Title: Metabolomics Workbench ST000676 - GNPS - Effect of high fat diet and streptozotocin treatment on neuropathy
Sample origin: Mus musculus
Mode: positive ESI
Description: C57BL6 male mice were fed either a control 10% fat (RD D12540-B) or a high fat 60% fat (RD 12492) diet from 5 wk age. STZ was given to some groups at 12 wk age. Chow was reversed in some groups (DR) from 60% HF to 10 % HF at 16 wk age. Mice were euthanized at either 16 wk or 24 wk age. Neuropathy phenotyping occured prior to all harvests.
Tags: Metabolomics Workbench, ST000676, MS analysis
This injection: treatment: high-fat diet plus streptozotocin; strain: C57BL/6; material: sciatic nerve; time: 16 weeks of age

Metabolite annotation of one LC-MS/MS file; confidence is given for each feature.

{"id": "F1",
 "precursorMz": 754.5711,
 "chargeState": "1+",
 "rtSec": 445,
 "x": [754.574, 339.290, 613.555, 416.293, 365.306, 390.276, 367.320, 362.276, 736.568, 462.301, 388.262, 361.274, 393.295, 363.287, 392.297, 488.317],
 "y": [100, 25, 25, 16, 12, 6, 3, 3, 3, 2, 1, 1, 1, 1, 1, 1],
 "annotation": ["C43H81NO7P+ (precursor)", "C21H39O3+", "C41H73O3+", "C22H43NO4P+", "C23H41O3+", "", "C23H43O3+", "", "C43H79NO6P+", "", "", "C23H37O3+", "", "C23H39O3+", "", ""]}
Lipid PE O-38:4 (C43H80NO7P, [M+H]+); chains and positions are not fixed.

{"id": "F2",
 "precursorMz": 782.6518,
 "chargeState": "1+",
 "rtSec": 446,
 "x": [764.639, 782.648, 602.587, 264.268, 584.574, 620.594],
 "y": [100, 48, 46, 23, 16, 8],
 "annotation": ["C46H86NO7+", "C46H88NO8+ (precursor)", "C40H76NO2+", "C18H34N+", "C40H74NO+", "C40H78NO3+"]}
C46H88NO8+; most likely C46H87NO8 as [M+H]+. No structure assigned. Class: Sphingolipids.

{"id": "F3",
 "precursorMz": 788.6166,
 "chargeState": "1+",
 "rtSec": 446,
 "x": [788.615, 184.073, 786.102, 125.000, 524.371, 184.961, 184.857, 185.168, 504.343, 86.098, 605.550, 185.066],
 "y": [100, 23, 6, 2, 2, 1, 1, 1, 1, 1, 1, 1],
 "annotation": ["C44H87NO8P+ (precursor)", "C5H15NO4P+", "", "C2H6O4P+", "C26H55NO7P+", "", "", "", "C26H51NO6P+", "", "", ""]}
PC 36:1, C44H86NO8P, [M+H]+; phosphatidylcholine by its class-specific fragments.

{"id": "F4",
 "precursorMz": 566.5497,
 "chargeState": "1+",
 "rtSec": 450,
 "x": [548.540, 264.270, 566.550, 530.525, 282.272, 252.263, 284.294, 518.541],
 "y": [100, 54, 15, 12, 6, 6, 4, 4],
 "annotation": ["C36H70NO2+", "C18H34N+", "C36H72NO3+ (precursor)", "C36H68NO+", "", "", "C18H38NO+", ""]}
C36H72NO3+; most likely C36H71NO3 as [M+H]+. No structure assigned. Class: Sphingolipids.

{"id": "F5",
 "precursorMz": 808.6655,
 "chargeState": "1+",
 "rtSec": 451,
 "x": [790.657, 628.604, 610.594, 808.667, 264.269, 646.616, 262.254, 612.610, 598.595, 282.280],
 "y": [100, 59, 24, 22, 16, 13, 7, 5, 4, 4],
 "annotation": ["C48H88NO7+", "C42H78NO2+", "C42H76NO+", "C48H90NO8+ (precursor)", "C18H34N+", "C42H80NO3+", "C18H32N+", "C42H78NO+", "", ""]}
C48H90NO8+; most likely C48H89NO8 as [M+H]+. No structure assigned. Class: Sphingolipids.

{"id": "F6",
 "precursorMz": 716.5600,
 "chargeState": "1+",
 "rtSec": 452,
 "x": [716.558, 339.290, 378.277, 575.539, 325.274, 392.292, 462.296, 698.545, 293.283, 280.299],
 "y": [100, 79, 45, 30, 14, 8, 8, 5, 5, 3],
 "annotation": ["C40H79NO7P+ (precursor)", "C21H39O3+", "", "C38H71O3+", "C20H37O3+", "", "C23H45NO6P+", "C40H77NO6P+", "C20H37O+", "C19H38N+"]}
C40H79NO7P+; most likely C40H78NO7P as [M+H]+. No structure assigned. Class: Glycerophospholipids.

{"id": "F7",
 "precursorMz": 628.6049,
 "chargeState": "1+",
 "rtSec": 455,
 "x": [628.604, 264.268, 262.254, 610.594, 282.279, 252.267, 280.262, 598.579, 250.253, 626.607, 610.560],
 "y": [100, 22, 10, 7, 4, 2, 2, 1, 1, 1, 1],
 "annotation": ["C42H78NO2+ (precursor)", "C18H34N+", "C18H32N+", "C42H76NO+", "C18H36NO+", "C17H34N+", "C18H34NO+", "", "", "", ""]}
The ion is C42H78NO2+. Class: Sphingolipids.

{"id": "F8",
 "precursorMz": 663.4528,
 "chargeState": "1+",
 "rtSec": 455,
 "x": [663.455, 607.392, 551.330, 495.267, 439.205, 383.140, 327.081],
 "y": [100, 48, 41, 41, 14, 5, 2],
 "annotation": ["C42H64O4P+ (precursor)", "C38H56O4P+", "C34H48O4P+", "C30H40O4P+", "C26H32O4P+", "C22H24O4P+", ""]}
[M+H]+ of Tris(2,4-di-tert-butylphenyl)phosphate (C42H63O4P); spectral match. CC(C)(C)c1ccc(OP(=O)(Oc2ccc(C(C)(C)C)cc2C(C)(C)C)Oc2ccc(C(C)(C)C)cc2C(C)(C)C)c(C(C)(C)C)c1. Belongs to Organic acids and derivatives / Organic phosphoric acids and derivatives.

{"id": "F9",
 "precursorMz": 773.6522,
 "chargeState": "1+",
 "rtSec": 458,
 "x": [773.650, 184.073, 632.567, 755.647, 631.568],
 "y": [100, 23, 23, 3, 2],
 "annotation": ["C44H90N2O6P+ (precursor)", "C5H15NO4P+", "", "", ""]}
Lipid: SM 39:1;O2 (C44H89N2O6P, [M+H]+).

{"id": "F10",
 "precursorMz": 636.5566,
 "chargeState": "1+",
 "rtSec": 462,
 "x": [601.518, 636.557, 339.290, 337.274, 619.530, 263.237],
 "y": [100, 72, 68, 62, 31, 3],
 "annotation": ["C39H69O4+", "C39H74NO5+ (precursor)", "C21H39O3+", "C21H37O3+", "C39H71O5+", ""]}
Level 3: DG 18:1_18:2 | C39H70O5 | [M+NH4]+.

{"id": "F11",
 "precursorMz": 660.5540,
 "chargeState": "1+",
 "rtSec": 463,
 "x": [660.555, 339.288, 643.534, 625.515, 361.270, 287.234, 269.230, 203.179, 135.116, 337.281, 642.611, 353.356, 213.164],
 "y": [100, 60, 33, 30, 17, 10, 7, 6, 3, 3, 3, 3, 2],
 "annotation": ["C41H74NO5+ (precursor)", "C21H39O3+", "", "C41H69O4+", "", "", "", "C15H23+", "C10H15+", "", "", "", ""]}
Lipid: DG 18:1_20:4 (C41H70O5, [M+NH4]+). Chain lengths come from the fragments; sn-positions and double-bond positions are open.

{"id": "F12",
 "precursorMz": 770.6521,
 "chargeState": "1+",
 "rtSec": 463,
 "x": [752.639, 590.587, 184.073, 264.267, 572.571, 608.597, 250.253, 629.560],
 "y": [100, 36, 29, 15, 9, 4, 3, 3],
 "annotation": ["C45H86NO7+", "C39H76NO2+", "C9H12O4+•", "C18H34N+", "", "C39H78NO3+", "", ""]}
C45H88NO8+; most likely C45H87NO8 as [M+H]+. No structure assigned. Class: Sphingolipids.

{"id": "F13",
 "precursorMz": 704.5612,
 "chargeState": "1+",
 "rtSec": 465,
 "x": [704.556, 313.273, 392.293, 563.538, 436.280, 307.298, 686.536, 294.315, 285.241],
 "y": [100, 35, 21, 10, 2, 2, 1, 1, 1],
 "annotation": ["C39H79NO7P+ (precursor)", "C19H37O3+", "C20H43NO4P+", "C37H71O3+", "C21H43NO6P+", "C21H39O+", "", "", ""]}
C39H79NO7P+; most likely C39H78NO7P as [M+H]+. No structure assigned. Class: Glycerophospholipids.

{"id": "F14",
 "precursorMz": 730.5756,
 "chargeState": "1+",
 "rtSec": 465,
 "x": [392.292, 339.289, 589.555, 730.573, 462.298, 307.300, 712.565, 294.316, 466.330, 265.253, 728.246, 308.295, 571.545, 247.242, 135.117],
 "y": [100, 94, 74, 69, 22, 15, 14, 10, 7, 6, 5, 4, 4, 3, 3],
 "annotation": ["", "C21H39O3+", "C39H73O3+", "C41H81NO7P+ (precursor)", "C23H45NO6P+", "C21H39O+", "C41H79NO6P+", "C20H40N+", "C23H49NO6P+", "C18H33O+", "", "", "", "", ""]}
C41H81NO7P+; most likely C41H80NO7P as [M+H]+. No structure assigned. Class: Glycerophospholipids.

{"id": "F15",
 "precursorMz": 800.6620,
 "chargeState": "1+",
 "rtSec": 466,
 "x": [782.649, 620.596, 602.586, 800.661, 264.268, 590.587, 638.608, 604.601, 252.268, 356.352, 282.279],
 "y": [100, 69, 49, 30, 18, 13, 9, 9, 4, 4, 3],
 "annotation": ["C46H88NO8+", "C40H78NO3+", "C40H76NO2+", "C46H90NO9+ (precursor)", "C18H34N+", "C39H76NO2+", "C40H80NO4+", "C40H78NO2+", "C17H34N+", "", ""]}
C46H90NO9+; most likely C46H89NO9 as [M+H]+. No structure assigned. Class: Fatty Acyls.

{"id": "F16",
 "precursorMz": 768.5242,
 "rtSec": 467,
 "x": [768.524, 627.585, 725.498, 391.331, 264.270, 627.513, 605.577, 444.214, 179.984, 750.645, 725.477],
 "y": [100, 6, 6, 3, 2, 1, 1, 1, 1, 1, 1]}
No confident match or formula.

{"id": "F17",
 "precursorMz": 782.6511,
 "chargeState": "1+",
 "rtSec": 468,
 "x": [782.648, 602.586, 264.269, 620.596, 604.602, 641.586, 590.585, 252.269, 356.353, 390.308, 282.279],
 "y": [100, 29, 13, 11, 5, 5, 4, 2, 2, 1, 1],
 "annotation": ["C46H88NO8+ (precursor)", "C40H76NO2+", "C18H34N+", "C40H78NO3+", "C40H78NO2+", "C43H77O3+", "C39H76NO2+", "C17H34N+", "C22H46NO2+", "", ""]}
Level 3: HexCer 18:1;O2/22:1 | C46H87NO8 | [M+H]+. Co-elutes with F15, which gives this ion as a fragment: possibly formed in the source.

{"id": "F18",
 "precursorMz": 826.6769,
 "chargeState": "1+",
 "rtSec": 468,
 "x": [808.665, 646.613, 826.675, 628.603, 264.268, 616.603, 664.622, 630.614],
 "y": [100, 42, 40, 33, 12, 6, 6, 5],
 "annotation": ["C48H90NO8+", "C42H80NO3+", "C48H92NO9+ (precursor)", "C42H78NO2+", "C18H34N+", "C41H78NO2+", "C42H82NO4+", "C42H80NO2+"]}
C48H92NO9+; most likely C48H91NO9 as [M+H]+. No structure assigned.

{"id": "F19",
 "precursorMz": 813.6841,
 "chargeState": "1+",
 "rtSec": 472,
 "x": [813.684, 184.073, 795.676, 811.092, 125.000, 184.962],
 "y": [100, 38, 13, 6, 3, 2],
 "annotation": ["C47H94N2O6P+ (precursor)", "C5H15NO4P+", "C47H92N2O5P+", "", "C2H6O4P+", ""]}
[M+H]+ of SM 42:2;O2, C47H93N2O6P (rule-based lipid annotation).

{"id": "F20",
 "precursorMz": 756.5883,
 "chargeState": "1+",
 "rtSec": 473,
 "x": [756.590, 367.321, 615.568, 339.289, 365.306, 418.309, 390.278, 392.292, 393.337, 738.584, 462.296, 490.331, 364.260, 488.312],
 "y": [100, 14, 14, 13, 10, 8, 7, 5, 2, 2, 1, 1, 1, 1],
 "annotation": ["C43H83NO7P+ (precursor)", "C23H43O3+", "C41H75O3+", "C21H39O3+", "C23H41O3+", "C22H45NO4P+", "", "", "C25H45O3+", "", "C23H45NO6P+", "C25H49NO6P+", "", "C25H47NO6P+"]}
C43H83NO7P+; most likely C43H82NO7P as [M+H]+. No structure assigned. Class: Glycerophospholipids.

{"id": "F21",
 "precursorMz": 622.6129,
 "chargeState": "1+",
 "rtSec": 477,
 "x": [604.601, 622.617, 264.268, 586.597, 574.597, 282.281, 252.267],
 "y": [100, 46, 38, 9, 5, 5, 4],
 "annotation": ["C40H78NO2+", "C40H80NO3+ (precursor)", "C18H34N+", "", "", "", ""]}
Lipid: Cer 18:1;O2/22:0 (C40H79NO3, [M+H]+).

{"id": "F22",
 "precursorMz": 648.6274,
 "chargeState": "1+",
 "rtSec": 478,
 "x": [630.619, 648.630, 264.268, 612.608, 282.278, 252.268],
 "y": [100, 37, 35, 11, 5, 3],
 "annotation": ["C42H80NO2+", "C42H82NO3+ (precursor)", "C18H34N+", "C42H78NO+", "C18H36NO+", ""]}
ceramide; Cer 18:1;O2/24:1; C42H81NO3; [M+H]+. Double-bond positions are not determined.

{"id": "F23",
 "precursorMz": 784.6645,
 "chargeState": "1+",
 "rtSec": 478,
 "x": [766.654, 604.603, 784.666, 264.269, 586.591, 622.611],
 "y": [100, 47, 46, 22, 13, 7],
 "annotation": ["C46H88NO7+", "C40H78NO2+", "C46H90NO8+ (precursor)", "C18H34N+", "C40H76NO+", "C40H80NO3+"]}
C46H90NO8+; most likely C46H89NO8 as [M+H]+. No structure assigned. Class: Sphingolipids.

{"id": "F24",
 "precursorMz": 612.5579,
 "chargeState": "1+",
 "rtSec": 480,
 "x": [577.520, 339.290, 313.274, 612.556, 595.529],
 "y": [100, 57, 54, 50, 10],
 "annotation": ["C37H69O4+", "C21H39O3+", "C19H37O3+", "C37H74NO5+ (precursor)", "C37H71O5+"]}
Head-group and chain ions give diacylglycerol: DG 16:0_18:1, C37H70O5, [M+NH4]+. Chain lengths come from the fragments; sn-positions and double-bond positions are open.

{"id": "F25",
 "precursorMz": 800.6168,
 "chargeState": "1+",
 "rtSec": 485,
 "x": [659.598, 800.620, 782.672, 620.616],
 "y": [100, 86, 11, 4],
 "annotation": ["C43H79O4+", "C45H87NO8P+ (precursor)", "", ""]}
[M+H]+ of PE 40:2, C45H86NO8P (rule-based lipid annotation). Only the total of carbons and double bonds is known.
